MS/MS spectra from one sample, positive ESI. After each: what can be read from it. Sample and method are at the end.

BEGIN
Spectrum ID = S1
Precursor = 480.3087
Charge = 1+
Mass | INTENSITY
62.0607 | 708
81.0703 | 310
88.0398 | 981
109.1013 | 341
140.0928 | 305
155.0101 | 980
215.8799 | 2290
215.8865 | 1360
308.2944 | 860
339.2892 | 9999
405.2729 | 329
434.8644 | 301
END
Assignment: Fragments are those of a lysophosphatidylethanolamine. Mass fits LPE 18:1, C23H46NO7P, as [M+H]+. Observed at 19.2 min.
Assigned peaks: 62.0607 C2H8NO+ | 88.0398 C3H6NO2+ | 155.0101 C3H8O5P+ | 308.2944 C20H38NO+ | 339.2892 C21H39O3+

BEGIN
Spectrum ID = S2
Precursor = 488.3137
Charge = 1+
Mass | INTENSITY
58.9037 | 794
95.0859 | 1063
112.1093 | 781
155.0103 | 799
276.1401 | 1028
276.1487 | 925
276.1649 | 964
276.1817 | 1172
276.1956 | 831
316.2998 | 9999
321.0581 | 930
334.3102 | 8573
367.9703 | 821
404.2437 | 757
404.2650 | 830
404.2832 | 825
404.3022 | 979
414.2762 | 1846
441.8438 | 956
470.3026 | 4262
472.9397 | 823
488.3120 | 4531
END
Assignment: The ion is C25H47NO6P+. This ion alone may not settle the call. Confidence 0.91. Observed at 19.2 min.
Assigned peaks: 95.0859 C7H11+ | 155.0103 C3H8O5P+ | 276.1956 C17H26NO2+ | 316.2998 C22H38N+ | 334.3102 C22H40NO+ | 414.2762 C22H41NO4P+ loss of C3H6O2 | 470.3026 C25H45NO5P+ loss of H2O | 488.3120 C25H47NO6P+ precursor

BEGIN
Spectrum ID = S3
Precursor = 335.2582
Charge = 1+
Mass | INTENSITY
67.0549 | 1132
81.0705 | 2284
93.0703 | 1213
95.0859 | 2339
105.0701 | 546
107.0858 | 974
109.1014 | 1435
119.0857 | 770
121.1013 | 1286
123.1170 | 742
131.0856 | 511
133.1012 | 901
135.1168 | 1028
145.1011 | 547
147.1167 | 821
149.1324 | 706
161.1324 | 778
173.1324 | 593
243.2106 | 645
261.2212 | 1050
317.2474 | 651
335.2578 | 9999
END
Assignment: The ion is C21H35O3+. Confidence 1.00. Observed at 19.2 min.
Assigned peaks: 67.0549 C5H7+ | 81.0705 C6H9+ | 93.0703 C7H9+ | 95.0859 C7H11+ | 105.0701 C8H9+ | 107.0858 C8H11+ | 109.1014 C8H13+ | 119.0857 C9H11+ | 121.1013 C9H13+ | 123.1170 C9H15+ | 131.0856 C10H11+ | 133.1012 C10H13+ | 135.1168 C10H15+ | 145.1011 C11H13+ | 147.1167 C11H15+ | 149.1324 C11H17+ | 161.1324 C12H17+ | 173.1324 C13H17+ | 243.2106 C18H27+ loss of C3H8O3 | 261.2212 C18H29O+ loss of C3H6O2 | 317.2474 C21H33O2+ loss of H2O | 335.2578 C21H35O3+ precursor

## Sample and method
Sample origin: Euploea core
Mass spectrometer: Q Exactive
Study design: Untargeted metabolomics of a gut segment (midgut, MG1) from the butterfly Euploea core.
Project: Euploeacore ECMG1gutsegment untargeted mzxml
